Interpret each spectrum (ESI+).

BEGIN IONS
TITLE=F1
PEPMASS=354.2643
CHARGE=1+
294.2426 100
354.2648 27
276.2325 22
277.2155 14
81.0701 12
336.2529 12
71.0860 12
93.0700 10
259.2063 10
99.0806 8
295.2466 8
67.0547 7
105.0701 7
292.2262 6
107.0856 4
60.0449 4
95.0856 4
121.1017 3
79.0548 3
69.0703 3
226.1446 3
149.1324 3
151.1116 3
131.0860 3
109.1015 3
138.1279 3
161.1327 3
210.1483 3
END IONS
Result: Fragments: 294.2426 C18H32NO2+, 277.2155 C18H29O2+, 276.2325 C18H30NO+. The ion is C20H36NO4+. Confidence 1.00. RT 4.2 min.

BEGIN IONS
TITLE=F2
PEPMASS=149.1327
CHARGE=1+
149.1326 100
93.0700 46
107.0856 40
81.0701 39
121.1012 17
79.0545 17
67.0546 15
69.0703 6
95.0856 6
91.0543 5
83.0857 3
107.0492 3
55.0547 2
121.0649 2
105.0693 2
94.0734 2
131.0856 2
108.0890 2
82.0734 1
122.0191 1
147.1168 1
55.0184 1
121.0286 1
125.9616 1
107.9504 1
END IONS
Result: Fragment formulas: 121.1012 C9H13+, 107.0856 C8H11+, 93.0700 C7H9+, 81.0701 C6H9+, 79.0545 C6H7+, 67.0546 C5H7+. The ion is C11H17+. Confidence 1.00. RT 4.4 min.

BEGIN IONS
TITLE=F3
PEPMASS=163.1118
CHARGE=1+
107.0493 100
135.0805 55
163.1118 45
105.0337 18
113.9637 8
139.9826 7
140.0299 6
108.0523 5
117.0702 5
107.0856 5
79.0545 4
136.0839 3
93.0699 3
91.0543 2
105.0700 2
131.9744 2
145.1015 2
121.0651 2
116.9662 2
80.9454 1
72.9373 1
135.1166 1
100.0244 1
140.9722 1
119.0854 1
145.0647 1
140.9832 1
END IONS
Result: The ion is C11H15O+. Confidence 0.99. RT 4.4 min.

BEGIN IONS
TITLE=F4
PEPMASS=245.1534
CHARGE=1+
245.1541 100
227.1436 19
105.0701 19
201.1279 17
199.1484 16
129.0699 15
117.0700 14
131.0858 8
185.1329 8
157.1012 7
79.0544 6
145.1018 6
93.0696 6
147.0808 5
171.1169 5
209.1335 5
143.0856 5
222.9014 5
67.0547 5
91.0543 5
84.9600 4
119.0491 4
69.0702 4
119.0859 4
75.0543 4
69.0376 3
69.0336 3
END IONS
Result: Fragment formulas: 227.1436 C16H19O+, 105.0701 C8H9+. The ion is C16H21O2+. Confidence 1.00. RT 4.5 min.

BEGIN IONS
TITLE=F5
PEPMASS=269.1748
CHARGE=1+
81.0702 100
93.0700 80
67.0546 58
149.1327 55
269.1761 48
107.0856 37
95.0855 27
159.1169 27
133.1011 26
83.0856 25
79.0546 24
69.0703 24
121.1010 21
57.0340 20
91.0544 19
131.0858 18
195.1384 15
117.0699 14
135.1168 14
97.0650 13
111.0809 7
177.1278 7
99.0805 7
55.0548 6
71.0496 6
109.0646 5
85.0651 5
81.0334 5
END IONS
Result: Main product ions: 93.0700 C7H9+, 81.0702 C6H9+, 67.0546 C5H7+. The ion is C15H25O4+. Confidence 1.00. RT 4.1 min.

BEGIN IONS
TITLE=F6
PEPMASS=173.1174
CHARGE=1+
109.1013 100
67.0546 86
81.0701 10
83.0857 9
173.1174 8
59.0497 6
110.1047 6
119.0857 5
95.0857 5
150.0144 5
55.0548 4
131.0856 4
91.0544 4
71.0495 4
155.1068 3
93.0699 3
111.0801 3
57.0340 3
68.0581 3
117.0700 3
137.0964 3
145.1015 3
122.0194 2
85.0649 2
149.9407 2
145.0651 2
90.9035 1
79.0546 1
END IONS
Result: The ion is C9H17O3+. Confidence 1.00. RT 4.4 min.

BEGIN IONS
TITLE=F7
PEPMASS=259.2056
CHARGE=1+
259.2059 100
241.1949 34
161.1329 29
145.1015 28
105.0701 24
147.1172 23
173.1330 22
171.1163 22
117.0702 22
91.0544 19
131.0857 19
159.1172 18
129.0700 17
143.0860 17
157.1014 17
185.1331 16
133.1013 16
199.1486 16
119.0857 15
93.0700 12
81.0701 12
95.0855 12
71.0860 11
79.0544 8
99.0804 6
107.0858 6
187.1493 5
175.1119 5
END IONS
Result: Main product ions: 241.1949 C18H25+, 161.1329 C12H17+, 145.1015 C11H13+. The ion is C18H27O+. Likely class: Fatty Acyls. Confidence 1.00. RT 4.4 min.

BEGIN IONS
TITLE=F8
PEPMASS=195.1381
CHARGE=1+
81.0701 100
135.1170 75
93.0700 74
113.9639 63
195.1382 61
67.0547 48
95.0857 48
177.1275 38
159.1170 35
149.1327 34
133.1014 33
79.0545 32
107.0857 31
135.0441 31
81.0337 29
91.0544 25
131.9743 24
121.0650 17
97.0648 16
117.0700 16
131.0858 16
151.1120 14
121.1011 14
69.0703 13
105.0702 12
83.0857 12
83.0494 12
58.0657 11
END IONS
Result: Main product ions: 135.1170 C10H15+, 81.0701 C6H9+. The ion is C12H19O2+. Confidence 1.00. RT 4.4 min.

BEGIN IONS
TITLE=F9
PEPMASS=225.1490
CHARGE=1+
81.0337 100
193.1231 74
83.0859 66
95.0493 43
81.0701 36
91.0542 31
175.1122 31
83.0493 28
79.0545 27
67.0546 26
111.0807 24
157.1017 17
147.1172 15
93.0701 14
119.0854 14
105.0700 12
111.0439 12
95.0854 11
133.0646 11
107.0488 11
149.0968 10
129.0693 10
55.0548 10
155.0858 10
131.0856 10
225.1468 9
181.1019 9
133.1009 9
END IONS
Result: Fragments: 193.1231 C12H17O2+, 95.0493 C6H7O+, 91.0542 C7H7+, 83.0859 C6H11+, 81.0701 C6H9+, 81.0337 C5H5O+. Ion C13H21O3+, likely [M+H]+ of C13H20O3; structure open. Confidence 0.97. RT 4.4 min.
Candidates for C13H20O3 [M+H]+, with the chance of each: methyl 8-(furan-2-yl)octanoate, COC(=O)CCCCCCCc1ccco1: 0.32; 1-(furan-2-yl)-6-methoxy-6-methylheptan-3-one, COC(C)(C)CCC(=O)CCc1ccco1: 0.04; other: 0.64

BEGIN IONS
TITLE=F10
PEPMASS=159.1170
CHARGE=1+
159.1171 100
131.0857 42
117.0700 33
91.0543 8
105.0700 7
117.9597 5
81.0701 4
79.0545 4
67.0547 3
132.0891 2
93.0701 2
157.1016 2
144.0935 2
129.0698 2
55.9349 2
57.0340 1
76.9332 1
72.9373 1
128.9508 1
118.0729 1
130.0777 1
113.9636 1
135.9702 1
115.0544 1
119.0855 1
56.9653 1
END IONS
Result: Peaks explained: 131.0857 C10H11+, 117.0700 C9H9+. The ion is C12H15+. Confidence 1.00. Co-elutes with F7, which gives this ion as a fragment: possibly formed in the source. RT 4.4 min.

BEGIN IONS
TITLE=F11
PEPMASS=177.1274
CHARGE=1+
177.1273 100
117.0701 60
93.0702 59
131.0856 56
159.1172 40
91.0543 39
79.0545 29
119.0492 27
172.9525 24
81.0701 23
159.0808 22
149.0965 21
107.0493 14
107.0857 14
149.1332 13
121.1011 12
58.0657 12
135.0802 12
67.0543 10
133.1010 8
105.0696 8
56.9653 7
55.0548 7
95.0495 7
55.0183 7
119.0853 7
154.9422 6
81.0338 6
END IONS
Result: The ion is C12H17O+. Confidence 1.00. RT 4.2 min.

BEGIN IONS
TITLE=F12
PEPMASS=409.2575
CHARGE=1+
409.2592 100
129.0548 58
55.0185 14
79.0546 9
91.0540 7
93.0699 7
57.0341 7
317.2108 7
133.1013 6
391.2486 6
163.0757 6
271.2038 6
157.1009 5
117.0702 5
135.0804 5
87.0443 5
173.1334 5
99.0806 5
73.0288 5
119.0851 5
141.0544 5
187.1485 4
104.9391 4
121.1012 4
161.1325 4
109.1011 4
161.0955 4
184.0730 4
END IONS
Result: Main product ions: 129.0548 C6H9O3+, 91.0540 C7H7+, 79.0546 C6H7+, 55.0185 C3H3O+. Best ion formula, uncertain: C23H37O6+. Confidence 0.54. RT 4.6 min.

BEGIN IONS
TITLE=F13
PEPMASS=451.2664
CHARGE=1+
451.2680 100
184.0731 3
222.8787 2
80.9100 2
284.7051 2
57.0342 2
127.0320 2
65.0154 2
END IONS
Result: Not annotated. RT 4.4 min.

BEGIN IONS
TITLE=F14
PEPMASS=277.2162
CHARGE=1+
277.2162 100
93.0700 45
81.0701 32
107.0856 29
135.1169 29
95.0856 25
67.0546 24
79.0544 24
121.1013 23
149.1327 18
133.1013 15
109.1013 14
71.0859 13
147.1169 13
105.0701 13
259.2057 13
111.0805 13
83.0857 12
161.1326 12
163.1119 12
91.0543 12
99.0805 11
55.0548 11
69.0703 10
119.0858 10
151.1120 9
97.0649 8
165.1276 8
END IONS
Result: Assigned ions: 135.1169 C10H15+, 107.0856 C8H11+, 93.0700 C7H9+, 81.0701 C6H9+. The ion is C18H29O2+. Confidence 1.00. RT 4.4 min.

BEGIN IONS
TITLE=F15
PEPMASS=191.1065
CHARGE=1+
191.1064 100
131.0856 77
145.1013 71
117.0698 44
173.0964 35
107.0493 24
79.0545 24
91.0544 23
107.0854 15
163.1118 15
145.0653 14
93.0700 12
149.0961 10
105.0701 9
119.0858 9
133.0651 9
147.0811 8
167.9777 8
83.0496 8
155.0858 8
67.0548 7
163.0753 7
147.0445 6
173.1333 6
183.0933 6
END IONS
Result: The ion is C12H15O2+. May be an in-source fragment. Confidence 1.00. RT 4.3 min.

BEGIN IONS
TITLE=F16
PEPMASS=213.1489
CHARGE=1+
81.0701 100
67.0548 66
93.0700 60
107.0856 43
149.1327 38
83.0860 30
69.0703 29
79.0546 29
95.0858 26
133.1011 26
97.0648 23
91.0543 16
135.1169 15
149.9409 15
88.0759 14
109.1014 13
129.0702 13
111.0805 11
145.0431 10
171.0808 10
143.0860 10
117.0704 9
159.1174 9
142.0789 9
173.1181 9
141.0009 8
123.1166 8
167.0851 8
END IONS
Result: The ion is C12H21O3+. Confidence 1.00. RT 4.4 min.

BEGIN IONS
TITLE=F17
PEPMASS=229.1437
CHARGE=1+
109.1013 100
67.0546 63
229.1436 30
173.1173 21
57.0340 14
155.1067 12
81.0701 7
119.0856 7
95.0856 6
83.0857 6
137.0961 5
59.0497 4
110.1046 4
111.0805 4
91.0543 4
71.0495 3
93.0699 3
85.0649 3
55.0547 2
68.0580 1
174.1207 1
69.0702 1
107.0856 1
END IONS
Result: Assigned ions: 173.1173 C9H17O3+, 109.1013 C8H13+, 67.0546 C5H7+. Ion C12H21O4+, likely [M+H]+ of C12H20O4; structure open. Confidence 0.96. RT 4.2 min.

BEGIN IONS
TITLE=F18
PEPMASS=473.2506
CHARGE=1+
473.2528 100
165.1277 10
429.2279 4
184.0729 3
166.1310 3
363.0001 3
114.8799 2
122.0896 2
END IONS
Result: Unknown. RT 4.3 min.

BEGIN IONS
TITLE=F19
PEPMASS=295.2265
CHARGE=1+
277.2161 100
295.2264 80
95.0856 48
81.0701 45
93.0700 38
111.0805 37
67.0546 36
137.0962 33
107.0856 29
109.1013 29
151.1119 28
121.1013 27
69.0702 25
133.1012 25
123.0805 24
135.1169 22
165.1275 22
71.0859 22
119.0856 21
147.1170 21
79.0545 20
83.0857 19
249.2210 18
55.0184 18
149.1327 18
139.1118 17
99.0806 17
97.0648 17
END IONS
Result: The ion is C18H31O3+. Confidence 1.00. RT 4.4 min.

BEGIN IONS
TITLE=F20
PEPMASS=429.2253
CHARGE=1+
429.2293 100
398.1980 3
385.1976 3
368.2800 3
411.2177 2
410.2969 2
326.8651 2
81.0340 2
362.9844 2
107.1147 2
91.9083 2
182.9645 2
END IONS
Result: Unassigned. RT 4.4 min.

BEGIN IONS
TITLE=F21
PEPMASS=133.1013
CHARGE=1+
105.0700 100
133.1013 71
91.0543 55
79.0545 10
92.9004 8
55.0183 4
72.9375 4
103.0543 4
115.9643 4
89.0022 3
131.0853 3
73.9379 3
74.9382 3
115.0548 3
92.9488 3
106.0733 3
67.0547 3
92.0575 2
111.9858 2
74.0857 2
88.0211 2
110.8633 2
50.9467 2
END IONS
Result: Assigned ions: 105.0700 C8H9+, 91.0543 C7H7+, 79.0545 C6H7+. The ion is C10H13+. Confidence 1.00. RT 4.5 min.

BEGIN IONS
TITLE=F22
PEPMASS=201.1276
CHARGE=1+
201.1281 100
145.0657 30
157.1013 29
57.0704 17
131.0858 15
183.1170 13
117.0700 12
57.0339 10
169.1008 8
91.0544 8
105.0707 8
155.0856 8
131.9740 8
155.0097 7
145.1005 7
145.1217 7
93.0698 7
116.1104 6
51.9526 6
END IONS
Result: The ion is C14H17O+. Confidence 0.97. RT 4.5 min.

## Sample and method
Sample origin: Mus musculus
Acquired on: Q Exactive
Preparation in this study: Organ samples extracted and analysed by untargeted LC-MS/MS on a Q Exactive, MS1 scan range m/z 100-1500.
Material: heart
Sex: female
Dataset: ABX 3D Mouse Plates 22-28
